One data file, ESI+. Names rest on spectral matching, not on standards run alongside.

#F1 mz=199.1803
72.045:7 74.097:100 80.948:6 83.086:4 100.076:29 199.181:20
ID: Ion C11H23N2O+, likely [M+H]+ of C11H22N2O; structure open. Class: Organic carbonic acids and derivatives. (p = 0.96). tR 7.6 min.
Peak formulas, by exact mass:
  m/z 199.181 precursor
  m/z 100.076 C5H10NO+ (loss of C6H13N)
  m/z 74.097 C4H12N+ (loss of C7H11NO)
  m/z 72.045 C3H6NO+ (loss of C8H17N)
Candidates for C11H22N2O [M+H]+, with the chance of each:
  3-cyclohexyl-1,1-diethylurea, CCN(CC)C(=O)NC1CCCCC1 20%
  other 80%

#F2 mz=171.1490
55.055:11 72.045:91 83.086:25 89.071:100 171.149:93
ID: Ion C9H19N2O+, likely [M+H]+ of C9H18N2O; structure open. (p = 0.91). tR 7.6 min.
Peak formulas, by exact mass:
  m/z 171.149 precursor
  m/z 89.071 C3H9N2O+ (loss of C6H10)
  m/z 83.086 C6H11+ (loss of C3H8N2O)
  m/z 72.045 C3H6NO+ (loss of C6H13N)
  m/z 55.055 C4H7+ (loss of C5H12N2O)
Candidates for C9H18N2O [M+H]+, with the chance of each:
  3-Cyclohexyl-1,1-dimethylurea, CN(C)C(=O)NC1CCCCC1 28%
  other 72%

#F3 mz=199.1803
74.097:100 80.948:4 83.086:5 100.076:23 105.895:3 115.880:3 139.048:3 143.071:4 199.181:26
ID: Ion C11H23N2O+, likely [M+H]+ of C11H22N2O; structure open. (p = 0.94). tR 7.6 min.
Peak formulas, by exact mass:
  m/z 199.181 precursor
  m/z 100.076 C5H10NO+ (loss of C6H13N)
  m/z 83.086 C6H11+ (loss of C5H12N2O)
  m/z 74.097 C4H12N+ (loss of C7H11NO)
Candidates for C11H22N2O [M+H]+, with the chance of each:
  3-cyclohexyl-1,1-diethylurea, CCN(CC)C(=O)NC1CCCCC1 20%
  other 80%

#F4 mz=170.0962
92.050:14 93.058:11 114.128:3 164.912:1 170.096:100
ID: Composition C12H12N+; not identified further. (p = 1.00). tR 7.7 min.
Peak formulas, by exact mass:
  m/z 170.096 precursor
  m/z 93.058 C6H7N+•
  m/z 92.050 C6H6N+ (loss of C6H6)

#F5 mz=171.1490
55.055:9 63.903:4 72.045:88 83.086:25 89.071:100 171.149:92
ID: Ion C9H19N2O+, likely [M+H]+ of C9H18N2O; structure open. (p = 0.91). tR 7.7 min.
Peak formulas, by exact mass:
  m/z 171.149 precursor
  m/z 89.071 C3H9N2O+ (loss of C6H10)
  m/z 83.086 C6H11+ (loss of C3H8N2O)
  m/z 72.045 C3H6NO+ (loss of C6H13N)
  m/z 55.055 C4H7+ (loss of C5H12N2O)
Candidates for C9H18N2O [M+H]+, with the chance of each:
  3-Cyclohexyl-1,1-dimethylurea, CN(C)C(=O)NC1CCCCC1 28%
  other 72%

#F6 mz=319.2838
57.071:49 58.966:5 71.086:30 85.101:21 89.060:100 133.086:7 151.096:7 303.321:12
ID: Level 2: Triethylene Glycol Monododecyl Ether | C18H38O4 | [M+H]+ | CCCCCCCCCCCCOCCOCCOCCO Branching and double-bond position are not determined by this spectrum. tR 7.7 min.
Peak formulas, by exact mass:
  m/z 151.096 C6H15O4+ (loss of C12H24)
  m/z 85.101 C6H13+
  m/z 71.086 C5H11+
  m/z 57.071 C4H9+

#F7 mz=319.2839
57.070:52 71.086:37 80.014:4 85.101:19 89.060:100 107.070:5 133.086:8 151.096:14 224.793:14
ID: [M+H]+, C18H38O4, CCCCCCCCCCCCOCCOCCOCCO, Triethylene Glycol Monododecyl Ether [level 2] Chain isomers are possible. tR 7.8 min.
Peak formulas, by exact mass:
  m/z 151.096 C6H15O4+ (loss of C12H24)
  m/z 107.070 C4H11O3+
  m/z 85.101 C6H13+
  m/z 71.086 C5H11+
  m/z 57.070 C4H9+

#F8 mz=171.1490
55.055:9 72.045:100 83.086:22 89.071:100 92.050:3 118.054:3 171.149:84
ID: Ion C9H19N2O+, likely [M+H]+ of C9H18N2O; structure open. (p = 0.90). tR 7.8 min.
Peak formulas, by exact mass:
  m/z 171.149 precursor
  m/z 89.071 C3H9N2O+ (loss of C6H10)
  m/z 83.086 C6H11+ (loss of C3H8N2O)
  m/z 72.045 C3H6NO+ (loss of C6H13N)
  m/z 55.055 C4H7+ (loss of C5H12N2O)
Candidates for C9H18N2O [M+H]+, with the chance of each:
  3-Cyclohexyl-1,1-dimethylurea, CN(C)C(=O)NC1CCCCC1 28%
  other 72%

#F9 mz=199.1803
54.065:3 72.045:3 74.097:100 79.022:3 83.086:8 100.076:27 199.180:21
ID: Ion C11H23N2O+, likely [M+H]+ of C11H22N2O; structure open. (p = 0.96). tR 7.9 min.
Peak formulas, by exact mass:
  m/z 199.180 precursor
  m/z 100.076 C5H10NO+ (loss of C6H13N)
  m/z 83.086 C6H11+ (loss of C5H12N2O)
  m/z 74.097 C4H12N+ (loss of C7H11NO)
Candidates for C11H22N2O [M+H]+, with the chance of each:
  3-cyclohexyl-1,1-diethylurea, CCN(CC)C(=O)NC1CCCCC1 20%
  other 80%

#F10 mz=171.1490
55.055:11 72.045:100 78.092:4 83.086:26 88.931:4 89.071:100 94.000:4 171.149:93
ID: Ion C9H19N2O+, likely [M+H]+ of C9H18N2O; structure open. (p = 0.90). tR 7.9 min.
Peak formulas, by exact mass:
  m/z 171.149 precursor
  m/z 89.071 C3H9N2O+ (loss of C6H10)
  m/z 83.086 C6H11+ (loss of C3H8N2O)
  m/z 72.045 C3H6NO+ (loss of C6H13N)
  m/z 55.055 C4H7+ (loss of C5H12N2O)
Candidates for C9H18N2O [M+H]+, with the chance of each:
  3-Cyclohexyl-1,1-dimethylurea, CN(C)C(=O)NC1CCCCC1 28%
  other 72%

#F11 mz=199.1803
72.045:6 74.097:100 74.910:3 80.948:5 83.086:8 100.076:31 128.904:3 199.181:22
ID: Ion C11H23N2O+, likely [M+H]+ of C11H22N2O; structure open. (p = 0.96). tR 7.9 min.
Peak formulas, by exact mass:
  m/z 199.181 precursor
  m/z 100.076 C5H10NO+ (loss of C6H13N)
  m/z 83.086 C6H11+ (loss of C5H12N2O)
  m/z 74.097 C4H12N+ (loss of C7H11NO)
  m/z 72.045 C3H6NO+ (loss of C8H17N)
Candidates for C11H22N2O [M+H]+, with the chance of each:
  3-cyclohexyl-1,1-diethylurea, CCN(CC)C(=O)NC1CCCCC1 20%
  other 80%

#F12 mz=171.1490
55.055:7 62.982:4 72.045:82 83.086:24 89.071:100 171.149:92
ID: Ion C9H19N2O+, likely [M+H]+ of C9H18N2O; structure open. (p = 0.91). tR 8.0 min.
Peak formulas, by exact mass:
  m/z 171.149 precursor
  m/z 89.071 C3H9N2O+ (loss of C6H10)
  m/z 83.086 C6H11+ (loss of C3H8N2O)
  m/z 72.045 C3H6NO+ (loss of C6H13N)
  m/z 55.055 C4H7+ (loss of C5H12N2O)
Candidates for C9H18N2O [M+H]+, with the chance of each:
  3-Cyclohexyl-1,1-dimethylurea, CN(C)C(=O)NC1CCCCC1 28%
  other 72%

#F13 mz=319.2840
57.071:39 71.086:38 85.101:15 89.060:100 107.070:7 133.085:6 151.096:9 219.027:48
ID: Putatively Triethylene Glycol Monododecyl Ether (C18H38O4, [M+H]+): CCCCCCCCCCCCOCCOCCOCCO Branching and double-bond position are not determined by this spectrum. tR 8.0 min.
Peak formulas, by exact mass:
  m/z 151.096 C6H15O4+ (loss of C12H24)
  m/z 107.070 C4H11O3+
  m/z 85.101 C6H13+
  m/z 71.086 C5H11+
  m/z 57.071 C4H9+

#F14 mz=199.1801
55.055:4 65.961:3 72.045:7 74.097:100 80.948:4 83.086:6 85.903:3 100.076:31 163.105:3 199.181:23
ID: Ion C11H23N2O+, likely [M+H]+ of C11H22N2O; structure open. (p = 0.96). tR 8.0 min.
Peak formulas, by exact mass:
  m/z 199.181 precursor
  m/z 100.076 C5H10NO+ (loss of C6H13N)
  m/z 83.086 C6H11+ (loss of C5H12N2O)
  m/z 74.097 C4H12N+ (loss of C7H11NO)
  m/z 72.045 C3H6NO+ (loss of C8H17N)
Candidates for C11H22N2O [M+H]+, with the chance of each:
  3-cyclohexyl-1,1-diethylurea, CCN(CC)C(=O)NC1CCCCC1 20%
  other 80%

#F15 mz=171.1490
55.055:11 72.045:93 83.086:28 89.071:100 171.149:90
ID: Ion C9H19N2O+, likely [M+H]+ of C9H18N2O; structure open. (p = 0.91). tR 8.1 min.
Peak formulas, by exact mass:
  m/z 171.149 precursor
  m/z 89.071 C3H9N2O+ (loss of C6H10)
  m/z 83.086 C6H11+ (loss of C3H8N2O)
  m/z 72.045 C3H6NO+ (loss of C6H13N)
  m/z 55.055 C4H7+ (loss of C5H12N2O)
Candidates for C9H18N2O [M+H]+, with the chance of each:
  3-Cyclohexyl-1,1-dimethylurea, CN(C)C(=O)NC1CCCCC1 28%
  other 72%

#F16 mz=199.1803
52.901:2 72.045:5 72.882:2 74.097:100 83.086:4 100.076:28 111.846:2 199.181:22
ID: Ion C11H23N2O+, likely [M+H]+ of C11H22N2O; structure open. (p = 0.96). tR 8.1 min.
Peak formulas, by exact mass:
  m/z 199.181 precursor
  m/z 100.076 C5H10NO+ (loss of C6H13N)
  m/z 83.086 C6H11+ (loss of C5H12N2O)
  m/z 74.097 C4H12N+ (loss of C7H11NO)
  m/z 72.045 C3H6NO+ (loss of C8H17N)
Candidates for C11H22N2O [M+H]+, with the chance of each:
  3-cyclohexyl-1,1-diethylurea, CCN(CC)C(=O)NC1CCCCC1 20%
  other 80%

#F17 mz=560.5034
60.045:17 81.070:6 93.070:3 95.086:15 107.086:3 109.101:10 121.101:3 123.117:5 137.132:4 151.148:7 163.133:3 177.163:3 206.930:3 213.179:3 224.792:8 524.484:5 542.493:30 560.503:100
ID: Ion C36H66NO3+, likely [M+H]+ of C36H65NO3; structure open. (p = 0.87). tR 8.2 min.
Peak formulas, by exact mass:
  m/z 560.503 precursor
  m/z 542.493 C36H64NO2+ (loss of H2O)
  m/z 524.484 C36H62NO+ (loss of 2 H2O)
  m/z 177.163 C13H21+
  m/z 163.133 C8H19O3+
  m/z 151.148 C11H19+
  m/z 137.132 C10H17+
  m/z 123.117 C9H15+
  m/z 121.101 C9H13+
  m/z 109.101 C8H13+
  m/z 107.086 C8H11+
  m/z 95.086 C7H11+
  m/z 93.070 C7H9+
  m/z 81.070 C6H9+
  m/z 60.045 C2H6NO+
Candidates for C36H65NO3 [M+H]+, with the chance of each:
  CC(CCC(O)C(O)C(O)CN)C1CCC2(C)C1CCC1(C)C2CCC2C3(C)CCC(C)C(C)(C)C3CCC21C 44%
  other 56%

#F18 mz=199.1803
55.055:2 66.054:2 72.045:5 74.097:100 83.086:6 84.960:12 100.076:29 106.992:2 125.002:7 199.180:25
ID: Ion C11H23N2O+, likely [M+H]+ of C11H22N2O; structure open. (p = 0.95). tR 8.2 min.
Peak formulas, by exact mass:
  m/z 199.180 precursor
  m/z 100.076 C5H10NO+ (loss of C6H13N)
  m/z 83.086 C6H11+ (loss of C5H12N2O)
  m/z 74.097 C4H12N+ (loss of C7H11NO)
  m/z 72.045 C3H6NO+ (loss of C8H17N)
Candidates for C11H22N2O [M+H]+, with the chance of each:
  3-cyclohexyl-1,1-diethylurea, CCN(CC)C(=O)NC1CCCCC1 20%
  other 80%

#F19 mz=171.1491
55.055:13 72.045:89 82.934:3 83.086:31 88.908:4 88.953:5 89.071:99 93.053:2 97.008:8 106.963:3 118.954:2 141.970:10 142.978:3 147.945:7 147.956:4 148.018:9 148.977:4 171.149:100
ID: Ion C9H19N2O+, likely [M+H]+ of C9H18N2O; structure open. (p = 0.92). tR 8.3 min.
Peak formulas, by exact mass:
  m/z 171.149 precursor
  m/z 89.071 C3H9N2O+ (loss of C6H10)
  m/z 83.086 C6H11+ (loss of C3H8N2O)
  m/z 72.045 C3H6NO+ (loss of C6H13N)
  m/z 55.055 C4H7+ (loss of C5H12N2O)
Candidates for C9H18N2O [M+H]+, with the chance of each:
  3-Cyclohexyl-1,1-dimethylurea, CN(C)C(=O)NC1CCCCC1 25%
  other 75%

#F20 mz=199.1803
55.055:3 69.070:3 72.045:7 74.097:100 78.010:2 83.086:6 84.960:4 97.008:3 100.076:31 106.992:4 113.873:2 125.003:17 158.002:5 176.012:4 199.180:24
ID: Ion C11H23N2O+, likely [M+H]+ of C11H22N2O; structure open. (p = 0.94). tR 8.3 min.
Peak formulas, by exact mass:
  m/z 199.180 precursor
  m/z 100.076 C5H10NO+ (loss of C6H13N)
  m/z 83.086 C6H11+ (loss of C5H12N2O)
  m/z 74.097 C4H12N+ (loss of C7H11NO)
  m/z 72.045 C3H6NO+ (loss of C8H17N)
Candidates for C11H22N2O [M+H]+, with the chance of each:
  3-cyclohexyl-1,1-diethylurea, CCN(CC)C(=O)NC1CCCCC1 20%
  other 80%

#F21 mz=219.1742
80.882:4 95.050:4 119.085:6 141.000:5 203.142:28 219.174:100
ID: Composition C15H23O+; not identified further. (p = 0.99). tR 8.3 min.
Peak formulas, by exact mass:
  m/z 219.174 precursor
  m/z 203.142 C14H19O+ (loss of CH4)
  m/z 119.085 C9H11+ (loss of C6H12O)
  m/z 95.050 C6H7O+ (loss of C9H16)

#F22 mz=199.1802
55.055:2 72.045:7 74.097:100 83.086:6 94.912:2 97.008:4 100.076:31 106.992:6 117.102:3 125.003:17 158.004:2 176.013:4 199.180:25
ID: Ion C11H23N2O+, likely [M+H]+ of C11H22N2O; structure open. (p = 0.95). tR 8.4 min.
Peak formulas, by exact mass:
  m/z 199.180 precursor
  m/z 100.076 C5H10NO+ (loss of C6H13N)
  m/z 83.086 C6H11+ (loss of C5H12N2O)
  m/z 74.097 C4H12N+ (loss of C7H11NO)
  m/z 72.045 C3H6NO+ (loss of C8H17N)
Candidates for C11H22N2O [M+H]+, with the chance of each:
  3-cyclohexyl-1,1-diethylurea, CCN(CC)C(=O)NC1CCCCC1 45%
  other 55%

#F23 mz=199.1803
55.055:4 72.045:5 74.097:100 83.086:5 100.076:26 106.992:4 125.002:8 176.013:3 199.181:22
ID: Ion C11H23N2O+, likely [M+H]+ of C11H22N2O; structure open. (p = 0.95). tR 8.5 min.
Peak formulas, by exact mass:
  m/z 199.181 precursor
  m/z 100.076 C5H10NO+ (loss of C6H13N)
  m/z 83.086 C6H11+ (loss of C5H12N2O)
  m/z 74.097 C4H12N+ (loss of C7H11NO)
  m/z 72.045 C3H6NO+ (loss of C8H17N)
Candidates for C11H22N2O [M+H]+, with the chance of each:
  3-cyclohexyl-1,1-diethylurea, CCN(CC)C(=O)NC1CCCCC1 20%
  other 80%

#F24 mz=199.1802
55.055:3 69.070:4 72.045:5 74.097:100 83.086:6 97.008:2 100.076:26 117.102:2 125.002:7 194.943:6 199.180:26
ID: Ion C11H23N2O+, likely [M+H]+ of C11H22N2O; structure open. (p = 0.95). tR 8.6 min.
Peak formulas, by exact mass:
  m/z 199.180 precursor
  m/z 100.076 C5H10NO+ (loss of C6H13N)
  m/z 83.086 C6H11+ (loss of C5H12N2O)
  m/z 74.097 C4H12N+ (loss of C7H11NO)
  m/z 72.045 C3H6NO+ (loss of C8H17N)
Candidates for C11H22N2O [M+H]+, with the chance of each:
  3-cyclohexyl-1,1-diethylurea, CCN(CC)C(=O)NC1CCCCC1 20%
  other 80%

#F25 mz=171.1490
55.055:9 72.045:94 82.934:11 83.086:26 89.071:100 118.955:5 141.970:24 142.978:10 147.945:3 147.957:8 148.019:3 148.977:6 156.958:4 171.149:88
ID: Ion C9H19N2O+, likely [M+H]+ of C9H18N2O; structure open. (p = 0.91). tR 8.6 min.
Peak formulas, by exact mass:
  m/z 171.149 precursor
  m/z 89.071 C3H9N2O+ (loss of C6H10)
  m/z 83.086 C6H11+ (loss of C3H8N2O)
  m/z 72.045 C3H6NO+ (loss of C6H13N)
  m/z 55.055 C4H7+ (loss of C5H12N2O)
Candidates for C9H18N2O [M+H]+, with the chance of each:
  3-Cyclohexyl-1,1-dimethylurea, CN(C)C(=O)NC1CCCCC1 36%
  other 64%

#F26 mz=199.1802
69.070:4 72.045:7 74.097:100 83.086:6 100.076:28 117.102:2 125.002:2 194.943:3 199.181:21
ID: Ion C11H23N2O+, likely [M+H]+ of C11H22N2O; structure open. (p = 0.96). tR 8.6 min.
Peak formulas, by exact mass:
  m/z 199.181 precursor
  m/z 100.076 C5H10NO+ (loss of C6H13N)
  m/z 83.086 C6H11+ (loss of C5H12N2O)
  m/z 74.097 C4H12N+ (loss of C7H11NO)
  m/z 72.045 C3H6NO+ (loss of C8H17N)
  m/z 69.070 C5H9+ (loss of C6H14N2O)
Candidates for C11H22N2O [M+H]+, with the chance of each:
  3-cyclohexyl-1,1-diethylurea, CCN(CC)C(=O)NC1CCCCC1 20%
  other 80%

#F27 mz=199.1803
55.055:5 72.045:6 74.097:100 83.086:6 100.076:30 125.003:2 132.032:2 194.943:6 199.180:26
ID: Ion C11H23N2O+, likely [M+H]+ of C11H22N2O; structure open. (p = 0.96). tR 8.7 min.
Peak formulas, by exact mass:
  m/z 199.180 precursor
  m/z 100.076 C5H10NO+ (loss of C6H13N)
  m/z 83.086 C6H11+ (loss of C5H12N2O)
  m/z 74.097 C4H12N+ (loss of C7H11NO)
  m/z 72.045 C3H6NO+ (loss of C8H17N)
  m/z 55.055 C4H7+ (loss of C7H16N2O)
Candidates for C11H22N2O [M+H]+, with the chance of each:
  3-cyclohexyl-1,1-diethylurea, CCN(CC)C(=O)NC1CCCCC1 20%
  other 80%

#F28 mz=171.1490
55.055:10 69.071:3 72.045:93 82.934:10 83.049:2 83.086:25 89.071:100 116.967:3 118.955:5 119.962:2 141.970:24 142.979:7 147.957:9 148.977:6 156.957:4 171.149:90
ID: Ion C9H19N2O+, likely [M+H]+ of C9H18N2O; structure open. (p = 0.91). tR 8.8 min.
Peak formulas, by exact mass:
  m/z 171.149 precursor
  m/z 89.071 C3H9N2O+ (loss of C6H10)
  m/z 83.086 C6H11+ (loss of C3H8N2O)
  m/z 72.045 C3H6NO+ (loss of C6H13N)
  m/z 55.055 C4H7+ (loss of C5H12N2O)
Candidates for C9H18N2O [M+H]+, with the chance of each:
  3-Cyclohexyl-1,1-dimethylurea, CN(C)C(=O)NC1CCCCC1 36%
  other 64%

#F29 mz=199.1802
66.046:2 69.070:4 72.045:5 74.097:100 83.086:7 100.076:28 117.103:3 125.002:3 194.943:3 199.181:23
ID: Ion C11H23N2O+, likely [M+H]+ of C11H22N2O; structure open. (p = 0.96). tR 8.8 min.
Peak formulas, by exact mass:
  m/z 199.181 precursor
  m/z 100.076 C5H10NO+ (loss of C6H13N)
  m/z 83.086 C6H11+ (loss of C5H12N2O)
  m/z 74.097 C4H12N+ (loss of C7H11NO)
  m/z 72.045 C3H6NO+ (loss of C8H17N)
Candidates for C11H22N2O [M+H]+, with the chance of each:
  3-cyclohexyl-1,1-diethylurea, CCN(CC)C(=O)NC1CCCCC1 20%
  other 80%

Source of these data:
MS platform: Q Exactive HF
Run type: blank
Method: Q Exactive HF
Project: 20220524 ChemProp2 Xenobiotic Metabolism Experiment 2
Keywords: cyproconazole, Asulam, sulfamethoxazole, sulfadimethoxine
